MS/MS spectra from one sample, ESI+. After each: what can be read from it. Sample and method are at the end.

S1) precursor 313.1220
INTENSE (20-100%): 104.053 [C4H10NS+], 136.076 [C8H10NO+]
MODERATE (5-20%): 56.050 [C3H6N+], 70.065 [C4H8N+], 72.081 [C4H10N+], 91.054 [C7H7+], 116.071 [C5H10NO2+], 129.102 [C6H13N2O+], 137.079, 150.059 [C5H12NO2S+], 171.150, 248.901, 266.912, 313.123 [C14H21N2O4S+ precursor]
FAINT (0-5%): 138.827, 172.040 [C10H6NO2+], 173.798, 206.833
What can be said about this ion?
Likely formula C14H20N2O4S ([M+H]+, ion C14H21N2O4S+). Likely class: Carboxylic acids and derivatives. Observed at 0.9 min.
Possible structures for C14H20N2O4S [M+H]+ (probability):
Tyr-Met, CSCCC(NC(=O)C(N)Cc1ccc(O)cc1)C(=O)O (0.09)
Methionyl-tyrosine, CSCCC(N)C(=O)NC(Cc1ccc(O)cc1)C(=O)O (0.09)
not listed (0.82)

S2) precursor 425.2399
INTENSE (20-100%): 70.065 [C4H8N+], 72.081 [C4H10N+], 213.124 [C10H17N2O3+]
MODERATE (5-20%): 86.096 [C5H12N+], 116.071 [C5H10NO2+], 182.082 [C9H12NO3+], 214.127
FAINT (0-5%): 71.069, 91.889, 110.071, 120.081 [C8H10N+], 129.102 [C6H13N2O+], 136.076, 169.134, 197.129, 215.139
What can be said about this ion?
Composition C20H33N4O6+; not identified further. Likely class: Polypeptides. Observed at 2.2 min.

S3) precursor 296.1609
INTENSE (20-100%): 296.161 [C14H22N3O4+ precursor]
MODERATE (5-20%): 162.103 [C9H12N3+]
FAINT (0-5%): 69.070 [C5H9+], 70.065 [C4H8N+], 72.081 [C4H10N+], 84.081 [C5H10N+], 86.097 [C5H12N+], 87.044 [C4H7O2+], 98.096 [C6H12N+], 113.060 [C6H9O2+], 116.071 [C5H10NO2+], 120.081 [C8H10N+], 129.102 [C6H13N2O+], 136.076 [C8H10NO+], 158.118 [C8H16NO2+], 163.106, 196.097 [C10H14NO3+], 278.151 [C14H20N3O3+ (H2O lost)]
What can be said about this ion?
Ion formula probably C14H22N3O4+. Observed at 2.2 min.

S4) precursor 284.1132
INTENSE (20-100%): 70.065, 188.070 [C11H10NO2+ (C2H8O4 lost)], 189.055 [C11H9O3+ (C2H9NO3 lost)], 205.087 [C12H13O3+ (CH5NO3 lost)], 231.065 [C13H11O4+ (2 H2O + NH3 lost)], 249.076 [C13H13O5+ (H2O + NH3 lost)], 250.079
MODERATE (5-20%): 71.086 [C5H11+], 84.081, 86.097, 89.060 [C4H9O2+], 129.103, 133.086 [C6H13O3+], 146.060, 190.058, 203.071 [C12H11O3+ (CH7NO3 lost)], 207.066 [C11H11O4+ (C2H7NO2 lost)], 232.069
What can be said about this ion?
Composition C13H18NO6+; not identified further. Observed at 2.3 min.

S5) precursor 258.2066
INTENSE (20-100%): 240.196 [C14H26NO2+ (H2O lost)], 258.206 [C14H28NO3+ precursor]
MODERATE (5-20%): 69.070 [C5H9+], 81.070 [C6H9+], 86.097 [C5H12N+], 91.888, 95.086 [C7H11+], 194.118, 208.221, 222.185 [C14H24NO+ (2 H2O lost)], 234.962, 256.039
FAINT (0-5%): 90.904, 97.065 [C6H9O+], 116.071 [C5H10NO2+]
What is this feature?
Likely formula C14H27NO3 ([M+H]+, ion C14H28NO3+). Observed at 2.5 min.
Possible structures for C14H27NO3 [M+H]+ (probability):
CC1NC(CCCCCCCC(=O)O)CCC1O (0.08)
CC1(C)CCC(O)(CNCCCCC(=O)O)CC1 (0.03)
not listed (0.89)

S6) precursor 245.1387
INTENSE (20-100%): 121.101 [C9H13+], 163.112 [C11H15O+ (CH6O4 lost)], 191.107 [C12H15O2+ (3 H2O lost)]
MODERATE (5-20%): 72.081, 86.096, 119.086 [C9H11+], 122.105, 145.101 [C11H13+], 149.096 [C10H13O+ (C2H8O4 lost)], 152.071, 181.123 [C11H17O2+ (CH2O2 + H2O lost)], 209.118 [C12H17O3+ (2 H2O lost)], 227.128 [C12H19O4+ (H2O lost)]
FAINT (0-5%): 124.087, 131.086 [C10H11+], 146.118, 167.107, 192.111
Annotation?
C12H21O5+ fits the precursor and fragments; [M+H]+ of C12H20O5. Structure not assigned. Observed at 2.6 min.

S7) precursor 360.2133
INTENSE (20-100%): 70.065 [C4H8N+], 72.081 [C4H10N+], 86.096 [C5H12N+], 116.071 [C5H10NO2+], 120.081 [C8H10N+], 132.102 [C6H14NO2+], 186.124 [C8H16N3O2+], 201.124 [C9H17N2O3+], 203.122, 219.149 [C13H19N2O+]
MODERATE (5-20%): 84.081 [C5H10N+], 155.118 [C8H15N2O+], 158.100, 183.113 [C9H15N2O2+], 185.129 [C9H17N2O2+], 202.127, 229.118 [C10H17N2O4+], 231.116
Best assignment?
Likely formula C16H29N3O6 ([M+H]+, ion C16H30N3O6+). Observed at 2.6 min.

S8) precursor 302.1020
INTENSE (20-100%): 107.049 [C7H7O+], 124.076 [C7H10NO+], 136.040 [C7H6NO2+], 154.050 [C7H8NO3+], 180.102
MODERATE (5-20%): 91.890
FAINT (0-5%): 137.043, 138.092
Best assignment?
Likely formula C16H15NO5 ([M+H]+, ion C16H16NO5+). Likely class: Benzene and substituted derivatives. Observed at 3.1 min.

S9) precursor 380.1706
INTENSE (20-100%): 121.065 [C8H9O+], 123.044 [C7H7O2+], 149.060 [C9H9O2+]
MODERATE (5-20%): 124.048, 150.063
FAINT (0-5%): 91.889, 137.060 [C8H9O2+], 167.071 [C9H11O3+], 291.196
Annotation?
Likely formula C19H22O7 ([M+NH4]+, ion C19H26NO7+). Observed at 3.1 min.

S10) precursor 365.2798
INTENSE (20-100%): 147.113 [C6H15N2O2+], 180.102 [C10H14NO2+], 219.175 [C15H23O+], 303.170
MODERATE (5-20%): 84.081 [C5H10N+], 124.076 [C7H10NO+], 130.087 [C6H12NO2+], 220.178, 224.066
FAINT (0-5%): 90.977, 91.890, 148.116
What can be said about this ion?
Likely formula C21H36N2O3 ([M+H]+, ion C21H37N2O3+). Likely class: Carboxylic acids and derivatives. Observed at 3.2 min.
Possible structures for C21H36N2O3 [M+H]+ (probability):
CC(C)(C)c1cc(CNCCCCC(N)C(=O)O)cc(C(C)(C)C)c1O (in silico) (0.20)
not listed (0.80)

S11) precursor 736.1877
INTENSE (20-100%): 89.060, 135.044 [C8H7O2+], 139.039 [C7H7O3+], 163.039 [C9H7O3+], 181.050 [C9H9O4+], 295.060 [C17H11O5+], 323.055 [C18H11O6+]
MODERATE (5-20%): 87.044, 111.044 [C6H7O2+], 133.086, 137.060, 182.053, 231.029 [C12H7O5+], 277.049 [C17H9O4+], 281.045 [C16H9O5+], 296.063, 313.071 [C17H13O6+], 324.059
Best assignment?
[M+NH4]+ of C36H30O16. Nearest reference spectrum Salvianolic acid B, c1(C2Oc3c(O)ccc(C=CC(=O)OC(Cc4ccc(O)c(O)c4)C(=O)O)c3C2C(=O)OC(Cc2ccc(O)c(O)c2)C(=O)O)ccc(O)c(O)c1; the fit is partial, so an isomer is as likely. Observed at 3.2 min.

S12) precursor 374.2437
INTENSE (20-100%): 156.077 [C6H10N3O2+], 219.175 [C15H23O+]
MODERATE (5-20%): 62.060 [C2H8NO+], 91.889, 110.072 [C5H8N3+], 157.080, 220.178, 374.244 [C21H32N3O3+ precursor]
FAINT (0-5%): 81.070 [C6H9+], 95.086, 97.980, 162.831, 315.672
What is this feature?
Likely formula C21H31N3O3 ([M+H]+, ion C21H32N3O3+). Likely class: Carboxylic acids and derivatives. Observed at 3.3 min.
Possible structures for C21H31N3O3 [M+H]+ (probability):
CC(C)(C)c1cc(CNC(Cc2cnc[nH]2)C(=O)O)cc(C(C)(C)C)c1O (in silico) (0.20)
not listed (0.80)

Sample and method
Sample origin: Homo sapiens
Mass spectrometer: Q Exactive
Preparation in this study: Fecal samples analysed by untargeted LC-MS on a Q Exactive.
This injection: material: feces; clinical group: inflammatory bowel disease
Title: IBD Stool Samples Metabolomics
Tags: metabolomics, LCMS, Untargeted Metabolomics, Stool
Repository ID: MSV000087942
